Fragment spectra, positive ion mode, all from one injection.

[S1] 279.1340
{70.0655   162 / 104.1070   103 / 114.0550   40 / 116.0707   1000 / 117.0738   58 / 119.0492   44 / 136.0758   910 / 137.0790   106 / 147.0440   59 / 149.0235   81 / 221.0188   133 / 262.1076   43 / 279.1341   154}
tyrosyl-proline, C14H18N2O4, [M+H]+, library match (level 2). SMILES NC(Cc1ccc(O)cc1)C(=O)N1CCCC1C(=O)O. Retention 0.5 min.
Peak assignments: 70.0655 C4H8N+ pyrrolinium (proline/pyrrolidine immonium) | 114.0550 C5H8NO2+ (piece *N1CCCC1C(=O)O) | 116.0707 C5H10NO2+ (piece *N1CCCC1C(=O)O) | 119.0492 C8H7O+ | 136.0758 C8H10NO+ tyrosine immonium | 147.0440 C9H7O2+ | 149.0235 C8H5O3+ | 262.1076 C14H16NO4+ | 279.1341 precursor

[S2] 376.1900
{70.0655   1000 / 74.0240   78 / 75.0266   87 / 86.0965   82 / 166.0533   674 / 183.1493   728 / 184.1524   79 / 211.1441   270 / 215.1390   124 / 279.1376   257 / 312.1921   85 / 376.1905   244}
Ion C16H30N3O5S+, likely [M+H]+ of C16H29N3O5S; structure open. (p = 0.98). Retention 0.5 min.
Possible structures for C16H29N3O5S [M+H]+ (probability): CCC(C)C(NC(=O)C1CCCN1)C(=O)NC(CCS(C)=O)C(=O)O (in silico), p=0.09 | CC(C)CC(NC(=O)C1CCCN1)C(=O)NC(CCS(C)=O)C(=O)O (in silico), p=0.04 | not listed, p=0.87
Peak assignments: 70.0655 C4H8N+ | 74.0240 C2H4NO2+ | 75.0266 C3H7S+ | 86.0965 C5H12N+ | 166.0533 C5H12NO3S+ | 183.1493 C10H19N2O+ | 211.1441 C11H19N2O2+ | 215.1390 C10H19N2O3+ | 279.1376 C11H23N2O4S+ | 312.1921 C15H26N3O4+ | 376.1905 precursor

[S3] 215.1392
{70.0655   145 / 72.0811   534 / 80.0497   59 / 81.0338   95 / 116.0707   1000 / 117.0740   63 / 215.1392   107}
C10H18N2O3, seen as [M+H]+. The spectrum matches Valylproline, C(=O)(O)C1CCCN1C(=O)C(N)C(C)C (MSI level 2). Belongs to Organic acids and derivatives > Carboxylic acids and derivatives. Retention 0.4 min.
Peak assignments: 70.0655 C4H8N+ pyrrolinium (proline/pyrrolidine immonium) | 72.0811 C4H10N+ valine immonium | 116.0707 C5H10NO2+ (piece *N1CCCC1C(=O)O) | 215.1392 precursor

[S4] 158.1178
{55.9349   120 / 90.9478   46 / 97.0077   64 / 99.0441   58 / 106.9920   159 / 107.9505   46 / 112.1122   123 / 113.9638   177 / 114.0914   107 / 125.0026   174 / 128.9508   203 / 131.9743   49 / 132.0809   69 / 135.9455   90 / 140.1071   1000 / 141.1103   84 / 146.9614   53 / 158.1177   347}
Composition C8H16NO2+; not identified further. (p = 1.00). Retention 0.9 min.
Peak assignments: 99.0441 C5H7O2+ | 112.1122 C7H14N+ | 114.0914 C6H12NO+ | 140.1071 C8H14NO+ | 158.1177 precursor

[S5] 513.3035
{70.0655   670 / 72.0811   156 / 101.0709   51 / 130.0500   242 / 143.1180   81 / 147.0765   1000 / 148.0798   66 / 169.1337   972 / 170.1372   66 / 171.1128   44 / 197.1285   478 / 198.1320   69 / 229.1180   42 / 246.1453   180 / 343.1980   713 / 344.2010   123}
Ion C23H41N6O7+, likely [M+H]+ of C23H40N6O7; structure open. Class: Polypeptides. (p = 0.99). Retention 0.9 min.
Possible structures for C23H40N6O7 [M+H]+ (probability): CC(N)C(=O)NC(C(=O)N1CCCC1C(=O)NC(C(=O)NC(CCC(N)=O)C(=O)O)C(C)C)C(C)C (in silico), p=0.22 | not listed, p=0.78
Peak assignments: 70.0655 C4H8N+ | 72.0811 C4H10N+ | 101.0709 C4H9N2O+ | 130.0500 C5H8NO3+ | 143.1180 C7H15N2O+ | 147.0765 C5H11N2O3+ | 169.1337 C9H17N2O+ | 171.1128 C8H15N2O2+ | 197.1285 C10H17N2O2+ | 229.1180 C10H17N2O4+ | 246.1453 C10H20N3O4+ | 343.1980 C15H27N4O5+

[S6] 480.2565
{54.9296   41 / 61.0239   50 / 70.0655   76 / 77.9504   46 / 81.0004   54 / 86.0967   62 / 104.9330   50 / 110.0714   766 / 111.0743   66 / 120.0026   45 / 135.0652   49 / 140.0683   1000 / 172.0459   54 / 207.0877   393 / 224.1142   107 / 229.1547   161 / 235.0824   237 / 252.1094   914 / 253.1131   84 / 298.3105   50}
Ion C21H34N7O6+, likely [M+H]+ of C21H33N7O6; structure open. (p = 0.99). Retention 0.6 min.
Peak assignments: 70.0655 C4H8N+ | 86.0967 C5H12N+ | 110.0714 C5H8N3+ | 135.0652 C5H11O4+ | 207.0877 C9H11N4O2+ | 224.1142 C9H14N5O2+ | 229.1547 C11H21N2O3+ | 235.0824 C10H11N4O3+ | 252.1094 C10H14N5O3+

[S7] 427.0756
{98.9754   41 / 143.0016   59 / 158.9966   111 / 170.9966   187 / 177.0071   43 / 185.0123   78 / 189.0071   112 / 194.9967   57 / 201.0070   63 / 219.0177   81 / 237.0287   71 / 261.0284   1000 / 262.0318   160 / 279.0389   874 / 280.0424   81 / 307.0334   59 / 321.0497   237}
No annotation. Retention 0.4 min.

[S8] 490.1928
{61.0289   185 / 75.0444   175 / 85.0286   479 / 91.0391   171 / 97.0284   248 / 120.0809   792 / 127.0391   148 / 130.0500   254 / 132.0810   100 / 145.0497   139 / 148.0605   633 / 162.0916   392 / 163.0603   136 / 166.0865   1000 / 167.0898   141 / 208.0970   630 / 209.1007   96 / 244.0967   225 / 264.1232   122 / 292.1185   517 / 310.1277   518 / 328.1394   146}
Composition C21H32NO12+; not identified further. Class: Carboxylic acids and derivatives. (p = 0.95). Retention 0.8 min.
Peak assignments: 61.0289 C2H5O2+ | 75.0444 C3H7O2+ | 85.0286 C4H5O2+ | 91.0391 C3H7O3+ | 97.0284 C5H5O2+ | 120.0809 C8H10N+ | 127.0391 C6H7O3+ | 130.0500 C5H8NO3+ | 132.0810 C9H10N+ | 145.0497 C6H9O4+ | 148.0605 C5H10NO4+ | 162.0916 C10H12NO+ | 163.0603 C6H11O5+ | 166.0865 C9H12NO2+ | 208.0970 C11H14NO3+ | 244.0967 C14H14NO3+ | 264.1232 C14H18NO4+ | 292.1185 C15H18NO5+ | 328.1394 C15H22NO7+

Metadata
Organism or sample type: Homo sapiens
Instrument: Q Exactive
Study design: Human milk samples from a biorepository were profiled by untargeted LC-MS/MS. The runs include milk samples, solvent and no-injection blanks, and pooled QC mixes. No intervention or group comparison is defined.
Material: human milk
